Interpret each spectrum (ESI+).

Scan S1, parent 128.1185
+++ (> 25 %): 59.0608 [C2H7N2+ (loss of C4H7N)], 60.0448, 70.0654 [C4H8N+ (loss of C2H6N2)], 85.0761 [C4H9N2+ (loss of C2H5N)], 111.0918 [C6H11N2+ (loss of NH3)]
++ (5–25 %): 58.0656 [C3H8N+ (loss of C3H6N2)], 83.0605 [C4H7N2+ (loss of C2H7N)], 86.0601, 112.0951, 128.1184 [precursor]
+ (≤ 5 %): 87.0917 [C4H11N2+ (loss of C2H3N)]
Assignment: Composition C6H14N3+; not identified further. (p = 1.00). RT 423 s.
Chance of each structure for C6H13N3 [M+H]+: 2-(2-methyl-4,5-dihydroimidazol-1-yl)ethanamine, CC1=NCCN1CCN 0.10; other 0.90

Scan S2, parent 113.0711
+++ (> 25 %): 69.0451 [C3H5N2+ (loss of C2H4O)], 113.0711 [precursor]
++ (5–25 %): 58.0656 [C3H8N+ (loss of C2HNO)]
+ (≤ 5 %): 70.0655 [C4H8N+ (loss of HNCO)], 72.0811, 83.0604 [C4H7N2+ (loss of CH2O)], 86.0601 [C4H8NO+ (loss of HCN)], 95.0605 [C5H7N2+ (loss of H2O)], 96.0808
Assignment: Likely formula C5H8N2O ([M+H]+, ion C5H9N2O+). (p = 0.84). RT 403 s.
Chance of each structure for C5H8N2O [M+H]+: OCCn1ccnc1 0.25; other 0.75

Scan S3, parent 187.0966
+++ (> 25 %): 81.0701 [C6H9+], 95.0856 [C7H11+ (loss of C2H4O4)], 119.9754, 123.0806 [C8H11O+ (loss of CH2O2 + H2O)], 123.9646, 125.0964 [C8H13O+ (loss of CH2O3)], 151.0756 [C9H11O2+ (loss of 2 H2O)], 164.9833
++ (5–25 %): 79.0544 [C6H7+], 107.0858 [C8H11+ (loss of CH4O4)], 109.0650 [C7H9O+ (loss of C2H6O3)], 111.0808 [C7H11O+ (loss of C2H4O3)], 116.9521, 118.9678, 122.9616, 141.0916 [C8H13O2+ (loss of CH2O2)], 153.0910, 163.9884
Assignment: Composition C9H15O4+; not identified further. (p = 0.99). RT 207 s.

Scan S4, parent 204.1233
+++ (> 25 %): 81.0701 [C6H9+], 109.0650 [C7H9O+ (loss of C2H9NO3)], 123.0806 [C8H11O+ (loss of CH7NO3)], 141.0913 [C8H13O2+ (loss of CH5NO2)], 151.0756 [C9H11O2+ (loss of 2 H2O + NH3)], 169.0861 [C9H13O3+ (loss of H2O + NH3)], 187.0967 [C9H15O4+ (loss of NH3)]
++ (5–25 %): 79.0544 [C6H7+], 95.0856 [C7H11+], 99.0805 [C6H11O+], 105.0700 [C8H9+ (loss of CH9NO4)], 111.0441 [C6H7O2+ (loss of C3H11NO2)], 124.0840, 125.0965 [C8H13O+ (loss of CH5NO3)], 127.0758 [C7H11O2+ (loss of C2H7NO2)], 128.9510, 137.0603 [C8H9O2+ (loss of CH9NO2)], 188.1000
Assignment: Composition C9H18NO4+; not identified further. (p = 1.00). RT 150 s.

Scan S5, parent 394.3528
+++ (> 25 %): 89.0598, 133.0862, 195.1231 [C8H19O5+]
++ (5–25 %): 57.0703 [C4H9+], 80.9480, 90.9765, 107.0705 [C4H11O3+], 151.0966 [C6H15O4+], 177.1123, 196.1266, 394.3472
+ (≤ 5 %): 71.0859 [C5H11+], 90.0631, 229.0665, 312.3269 [C20H42NO+ (loss of CH6O4)]
Assignment: Likely formula C21H44O5 ([M+NH4]+, ion C21H48NO5+). (p = 0.97). RT 388 s.
Chance of each structure for C21H44O5 [M+NH4]+: 2-[2-[2-(2-tridecoxyethoxy)ethoxy]ethoxy]ethanol, CCCCCCCCCCCCCOCCOCCOCCOCCO 0.13; 2-[2-[2-(2-tridecan-7-yloxyethoxy)ethoxy]ethoxy]ethanol, CCCCCCC(CCCCCC)OCCOCCOCCOCCO 0.06; CCCCCCCCCCCC(C)OCCOCCOCCOCCO (in silico) 0.04; other 0.77

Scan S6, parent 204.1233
+++ (> 25 %): 81.0701 [C6H9+], 87.0442 [C4H7O2+], 95.0857 [C7H11+], 123.0807 [C8H11O+ (loss of CH7NO3)], 141.0914 [C8H13O2+ (loss of CH5NO2)], 151.0756 [C9H11O2+ (loss of 2 H2O + NH3)], 169.0860 [C9H13O3+ (loss of H2O + NH3)], 187.0967 [C9H15O4+ (loss of NH3)]
++ (5–25 %): 58.0657, 76.0760, 97.0649 [C6H9O+], 102.0554, 109.0650 [C7H9O+ (loss of C2H9NO3)], 113.9638, 125.0965 [C8H13O+ (loss of CH5NO3)], 127.0758 [C7H11O2+ (loss of C2H7NO2)], 170.0896, 204.1235 [precursor]
Assignment: Composition C9H18NO4+; not identified further. (p = 1.00). RT 230 s.

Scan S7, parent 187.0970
+++ (> 25 %): 81.0700 [C6H9+], 95.0855 [C7H11+ (loss of C2H4O4)], 109.0649 [C7H9O+ (loss of C2H6O3)], 111.0805 [C7H11O+ (loss of C2H4O3)], 123.0806 [C8H11O+ (loss of CH2O2 + H2O)], 125.0963 [C8H13O+ (loss of CH2O3)], 151.0755 [C9H11O2+ (loss of 2 H2O)], 153.0910, 164.9834
++ (5–25 %): 83.0857 [C6H11+], 93.0699 [C7H9+ (loss of C2H6O4)], 107.0856 [C8H11+ (loss of CH4O4)], 116.9519, 118.9675, 119.9753, 141.0911 [C8H13O2+ (loss of CH2O2)], 163.9404, 169.0858 [C9H13O3+ (loss of H2O)]
Assignment: Likely formula C9H14O4 ([M+H]+, ion C9H15O4+). (p = 0.91). RT 148 s.

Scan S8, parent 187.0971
+++ (> 25 %): 81.0701 [C6H9+], 95.0856 [C7H11+ (loss of C2H4O4)], 116.9519, 119.9754, 123.0807 [C8H11O+ (loss of CH2O2 + H2O)], 123.9646, 164.9834
++ (5–25 %): 109.0652 [C7H9O+ (loss of C2H6O3)], 109.1016 [C8H13+ (loss of CH2O4)], 111.0808 [C7H11O+ (loss of C2H4O3)], 117.9599, 118.9679, 122.9618, 125.0964 [C8H13O+ (loss of CH2O3)], 141.0916 [C8H13O2+ (loss of CH2O2)], 151.0754 [C9H11O2+ (loss of 2 H2O)], 153.0915, 169.0861 [C9H13O3+ (loss of H2O)]
Assignment: Composition C9H15O4+; not identified further. (p = 0.97). RT 229 s.

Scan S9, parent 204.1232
+++ (> 25 %): 81.0701 [C6H9+], 95.0857 [C7H11+], 109.0649 [C7H9O+ (loss of C2H9NO3)], 123.0806 [C8H11O+ (loss of CH7NO3)], 141.0911 [C8H13O2+ (loss of CH5NO2)], 151.0755 [C9H11O2+ (loss of 2 H2O + NH3)], 169.0859 [C9H13O3+ (loss of H2O + NH3)], 187.0966 [C9H15O4+ (loss of NH3)]
++ (5–25 %): 76.0759, 97.0649 [C6H9O+], 97.1012 [C7H13+], 105.0700 [C8H9+ (loss of CH9NO4)], 125.0962 [C8H13O+ (loss of CH5NO3)], 127.0755 [C7H11O2+ (loss of C2H7NO2)], 137.0602 [C8H9O2+ (loss of CH9NO2)], 143.1065 [C8H15O2+ (loss of CH3NO2)], 188.1282, 204.1229 [precursor]
Assignment: Composition C9H18NO4+; not identified further. (p = 1.00). RT 182 s.

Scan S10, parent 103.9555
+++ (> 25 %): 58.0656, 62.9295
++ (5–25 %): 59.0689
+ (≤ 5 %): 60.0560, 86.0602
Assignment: No confident match or formula. RT 182 s.

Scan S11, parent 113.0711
+++ (> 25 %): 69.0451 [C3H5N2+ (loss of C2H4O)], 113.0711 [precursor]
++ (5–25 %): 58.0656 [C3H8N+ (loss of C2HNO)]
+ (≤ 5 %): 70.0484, 70.0654 [C4H8N+ (loss of HNCO)], 71.0295, 72.0810, 86.0601 [C4H8NO+ (loss of HCN)], 91.8903, 95.0604 [C5H7N2+ (loss of H2O)], 96.0808
Assignment: Likely formula C5H8N2O ([M+H]+, ion C5H9N2O+). (p = 0.93). RT 392 s.
Chance of each structure for C5H8N2O [M+H]+: morpholine-4-carbonitrile, N#CN1CCOCC1 0.46; OCCn1ccnc1 0.08; 2,3,7,7a-tetrahydroimidazo[5,1-b][1,3]oxazole, C1=NCC2OCCN12 0.03; other 0.43

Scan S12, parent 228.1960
+++ (> 25 %): 67.0546 [C5H7+], 69.0702 [C5H9+], 81.0701 [C6H9+], 83.0856 [C6H11+], 95.0855 [C7H11+], 109.0649 [C7H9O+], 109.1014 [C8H13+], 133.1013 [C10H13+ (loss of C3H13NO2)], 163.9648, 175.1483 [C13H19+ (loss of 2 H2O + NH3)]
++ (5–25 %): 55.0547 [C4H7+], 93.0701 [C7H9+], 97.1012 [C7H13+], 111.0807 [C7H11O+], 119.0857 [C9H11+], 137.0964, 147.1171 [C11H15+ (loss of C2H11NO2)], 149.1326 [C11H17+ (loss of C2H9NO2)]
Assignment: Composition C13H26NO2+; not identified further. (p = 1.00). RT 241 s.

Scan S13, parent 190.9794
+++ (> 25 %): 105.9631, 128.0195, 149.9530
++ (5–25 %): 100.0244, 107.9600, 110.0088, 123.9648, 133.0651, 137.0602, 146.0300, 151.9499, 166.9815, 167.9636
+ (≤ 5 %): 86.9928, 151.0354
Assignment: Unknown. RT 193 s.

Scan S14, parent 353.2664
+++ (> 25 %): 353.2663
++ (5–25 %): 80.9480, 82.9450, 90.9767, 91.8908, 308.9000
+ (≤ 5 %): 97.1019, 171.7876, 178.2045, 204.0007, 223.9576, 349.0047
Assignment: No annotation. RT 355 s.

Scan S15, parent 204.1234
+++ (> 25 %): 95.0856 [C7H11+], 109.0650 [C7H9O+ (loss of C2H9NO3)], 123.0806 [C8H11O+ (loss of CH7NO3)], 141.0913 [C8H13O2+ (loss of CH5NO2)], 151.0756 [C9H11O2+ (loss of 2 H2O + NH3)], 169.0860 [C9H13O3+ (loss of H2O + NH3)], 187.0967 [C9H15O4+ (loss of NH3)]
++ (5–25 %): 58.0657, 71.0495 [C4H7O+], 76.0760, 81.0702 [C6H9+], 99.0441 [C5H7O2+], 105.0701 [C8H9+ (loss of CH9NO4)], 124.0838, 127.0758 [C7H11O2+ (loss of C2H7NO2)], 137.0601 [C8H9O2+ (loss of CH9NO2)], 170.0897, 188.1285
Assignment: Composition C9H18NO4+; not identified further. (p = 1.00). RT 171 s.

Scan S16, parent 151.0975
+++ (> 25 %): 89.0597, 109.0761 [C6H9N2+ (loss of CH2N2)], 110.0714 [C5H8N3+ (loss of C2H3N)], 111.0792, 134.0716 [C7H8N3+ (loss of NH3)], 151.0980 [precursor]
++ (5–25 %): 68.0499 [C4H6N+ (loss of C3H5N3)], 69.0451 [C3H5N2+ (loss of C4H6N2)], 70.0654 [C4H8N+ (loss of C3H3N3)], 83.0605 [C4H7N2+ (loss of C3H4N2)], 95.0604 [C5H7N2+ (loss of C2H4N2)], 110.0602, 112.0869 [C5H10N3+ (loss of C2HN)], 122.0715 [C6H8N3+ (loss of CH3N)], 123.0807, 124.0759, 124.0871 [C6H10N3+ (loss of HCN)], 136.0871
Assignment: Composition C7H11N4+; not identified further. (p = 0.99). RT 421 s.

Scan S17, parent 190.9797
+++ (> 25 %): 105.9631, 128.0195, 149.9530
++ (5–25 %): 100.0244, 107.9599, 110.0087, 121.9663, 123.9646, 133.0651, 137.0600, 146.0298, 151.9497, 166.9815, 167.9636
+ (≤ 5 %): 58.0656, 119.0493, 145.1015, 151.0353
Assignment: Unassigned. RT 154 s.

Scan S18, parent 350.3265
+++ (> 25 %): 89.0598, 151.0966 [C6H15O4+]
++ (5–25 %): 57.0703 [C4H9+], 71.0858 [C5H11+], 83.0855 [C6H11+], 85.1013 [C6H13+], 90.0631, 90.9766, 95.0855 [C7H11+], 96.9218, 109.1013 [C8H13+], 133.0862, 152.1000, 171.9029, 224.2664, 288.9737, 302.2929
+ (≤ 5 %): 300.0666
Assignment: Likely formula C19H40O4 ([M+NH4]+, ion C19H44NO4+). (p = 0.92). RT 379 s.
Chance of each structure for C19H40O4 [M+NH4]+: 2-[2-(2-tridecoxyethoxy)ethoxy]ethanol, CCCCCCCCCCCCCOCCOCCOCCO 0.50; 2-[2-(2-tridecan-2-yloxyethoxy)ethoxy]ethanol, CCCCCCCCCCCC(C)OCCOCCOCCO 0.09; other 0.41

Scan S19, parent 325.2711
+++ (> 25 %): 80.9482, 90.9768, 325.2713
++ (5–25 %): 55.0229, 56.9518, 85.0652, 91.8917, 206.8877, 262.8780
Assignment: Not annotated. RT 402 s.

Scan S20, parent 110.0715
+++ (> 25 %): 110.0714 [precursor]
++ (5–25 %): 68.0498 [C4H6N+ (loss of CH2N2)], 69.0450 [C3H5N2+ (loss of C2H3N)], 70.0654 [C4H8N+ (loss of CN2)], 83.0605 [C4H7N2+ (loss of HCN)], 87.0040
+ (≤ 5 %): 56.0500 [C3H6N+ (loss of C2H2N2)], 58.0530, 67.0294 [C3H3N2+ (loss of C2H5N)], 70.0484, 81.0450 [C4H5N2+ (loss of CH3N)], 82.0651, 91.8906, 93.0447 [C5H5N2+ (loss of NH3)], 94.0652, 96.0093, 96.0555 [C4H6N3+ (loss of CH2)], 96.0682
Assignment: Composition C5H8N3+; not identified further. (p = 1.00). RT 423 s.

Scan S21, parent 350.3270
+++ (> 25 %): 89.0598, 151.0966 [C6H15O4+]
++ (5–25 %): 53.0728, 56.0404, 57.0704 [C4H9+], 60.0768, 71.0858 [C5H11+], 73.9090, 74.0887, 81.0703 [C6H9+], 90.9769, 92.9004, 122.1348, 133.0866, 152.0999, 239.8425, 269.7793, 342.7613
Assignment: Likely formula C19H40O4 ([M+NH4]+, ion C19H44NO4+). (p = 0.92). RT 401 s.
Chance of each structure for C19H40O4 [M+NH4]+: 2-[2-(2-tridecoxyethoxy)ethoxy]ethanol, CCCCCCCCCCCCCOCCOCCOCCO 0.50; 2-[2-(2-tridecan-2-yloxyethoxy)ethoxy]ethanol, CCCCCCCCCCCC(C)OCCOCCOCCO 0.09; other 0.41

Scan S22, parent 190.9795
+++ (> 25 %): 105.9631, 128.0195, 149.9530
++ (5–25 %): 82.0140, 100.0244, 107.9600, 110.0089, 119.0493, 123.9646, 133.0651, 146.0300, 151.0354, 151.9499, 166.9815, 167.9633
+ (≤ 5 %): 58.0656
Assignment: No confident match or formula. RT 251 s.

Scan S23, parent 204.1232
+++ (> 25 %): 81.0701 [C6H9+], 95.0857 [C7H11+], 109.0650 [C7H9O+ (loss of C2H9NO3)], 123.0806 [C8H11O+ (loss of CH7NO3)], 141.0912 [C8H13O2+ (loss of CH5NO2)], 151.0757 [C9H11O2+ (loss of 2 H2O + NH3)], 169.0860 [C9H13O3+ (loss of H2O + NH3)], 187.0968 [C9H15O4+ (loss of NH3)]
++ (5–25 %): 76.0761, 97.0650 [C6H9O+], 105.0699 [C8H9+ (loss of CH9NO4)], 111.0442 [C6H7O2+ (loss of C3H11NO2)], 124.0839, 126.0551, 127.0758 [C7H11O2+ (loss of C2H7NO2)], 137.0600 [C8H9O2+ (loss of CH9NO2)], 163.9402, 169.1225
Assignment: Composition C9H18NO4+; not identified further. (p = 1.00). RT 161 s.

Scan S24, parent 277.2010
+++ (> 25 %): 171.1380 [C10H19O2+]
++ (5–25 %): 57.0704 [C4H9+], 64.9778, 80.9480, 90.9767, 149.0237, 172.1413
+ (≤ 5 %): 157.0496
Assignment: Likely formula C14H28O5 ([M+H]+, ion C14H29O5+). Likely class: Fatty Acyls. (p = 0.99). RT 267 s.
Chance of each structure for C14H28O5 [M+H]+: 2-[2-(2-hydroxyethoxy)ethoxy]ethyl octanoate, CCCCCCCC(=O)OCCOCCOCCO 0.17; 2-[2-(2-hydroxyethoxy)ethoxy]ethyl 2-ethylhexanoate, CCCCC(CC)C(=O)OCCOCCOCCO 0.11; 2-[2-(2-hydroxyethoxy)ethoxy]ethyl 2-propylpentanoate, CCCC(CCC)C(=O)OCCOCCOCCO 0.07; other 0.65

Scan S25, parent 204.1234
+++ (> 25 %): 109.0649 [C7H9O+ (loss of C2H9NO3)], 123.0806 [C8H11O+ (loss of CH7NO3)], 141.0913 [C8H13O2+ (loss of CH5NO2)], 151.0756 [C9H11O2+ (loss of 2 H2O + NH3)], 169.0862 [C9H13O3+ (loss of H2O + NH3)], 187.0968 [C9H15O4+ (loss of NH3)]
++ (5–25 %): 58.0656, 76.0759, 79.0544 [C6H7+], 81.0701 [C6H9+], 95.0856 [C7H11+], 105.0701 [C8H9+ (loss of CH9NO4)], 113.9639, 124.0839, 127.0757 [C7H11O2+ (loss of C2H7NO2)], 137.0602 [C8H9O2+ (loss of CH9NO2)], 170.0894, 204.1232 [precursor]
Assignment: Composition C9H18NO4+; not identified further. (p = 1.00). RT 205 s.

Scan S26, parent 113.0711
+++ (> 25 %): 69.0451 [C3H5N2+ (loss of C2H4O)], 113.0711 [precursor]
++ (5–25 %): 58.0656 [C3H8N+ (loss of C2HNO)], 70.0654 [C4H8N+ (loss of HNCO)], 95.0604 [C5H7N2+ (loss of H2O)]
+ (≤ 5 %): 68.0498 [C4H6N+ (loss of CH3NO)], 71.0607 [C3H7N2+ (loss of C2H2O)], 72.0811, 83.0605 [C4H7N2+ (loss of CH2O)], 85.0762 [C4H9N2+ (loss of CO)], 86.0602 [C4H8NO+ (loss of HCN)], 96.0808, 97.0761
Assignment: Likely formula C5H8N2O ([M+H]+, ion C5H9N2O+). (p = 0.85). RT 415 s.
Chance of each structure for C5H8N2O [M+H]+: OCCn1ccnc1 0.25; other 0.75

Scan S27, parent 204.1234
+++ (> 25 %): 109.0649 [C7H9O+ (loss of C2H9NO3)], 123.0806 [C8H11O+ (loss of CH7NO3)], 141.0913 [C8H13O2+ (loss of CH5NO2)], 151.0757 [C9H11O2+ (loss of 2 H2O + NH3)], 169.0860 [C9H13O3+ (loss of H2O + NH3)], 187.0970 [C9H15O4+ (loss of NH3)]
++ (5–25 %): 58.0657, 69.0702 [C5H9+], 76.0760, 79.0544 [C6H7+], 81.0336 [C5H5O+], 81.0701 [C6H9+], 95.0855 [C7H11+], 105.0700 [C8H9+ (loss of CH9NO4)], 113.9638, 127.0755 [C7H11O2+ (loss of C2H7NO2)], 133.1013, 204.1236 [precursor]
Assignment: Composition C9H18NO4+; not identified further. (p = 1.00). RT 193 s.

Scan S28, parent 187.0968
+++ (> 25 %): 81.0700 [C6H9+], 95.0855 [C7H11+ (loss of C2H4O4)], 109.0649 [C7H9O+ (loss of C2H6O3)], 111.0805 [C7H11O+ (loss of C2H4O3)], 119.9753, 123.0806 [C8H11O+ (loss of CH2O2 + H2O)], 125.0963 [C8H13O+ (loss of CH2O3)], 153.0913, 164.9834
++ (5–25 %): 83.0857 [C6H11+], 105.0700 [C8H9+ (loss of CH6O4)], 116.9517, 117.9595, 118.9675, 122.9618, 141.0911 [C8H13O2+ (loss of CH2O2)], 151.0756 [C9H11O2+ (loss of 2 H2O)], 169.0862 [C9H13O3+ (loss of H2O)]
Assignment: Likely formula C9H14O4 ([M+H]+, ion C9H15O4+). (p = 0.91). RT 159 s.

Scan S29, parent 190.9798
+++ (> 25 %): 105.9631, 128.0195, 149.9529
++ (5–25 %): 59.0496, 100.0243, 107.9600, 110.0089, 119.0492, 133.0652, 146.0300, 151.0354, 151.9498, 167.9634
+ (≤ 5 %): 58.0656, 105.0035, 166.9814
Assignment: Unknown. RT 224 s.

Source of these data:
Instrument: Q Exactive
Study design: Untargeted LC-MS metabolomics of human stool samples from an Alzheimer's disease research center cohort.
Run type: blank
Study: U19 Stanford ADRC Samples
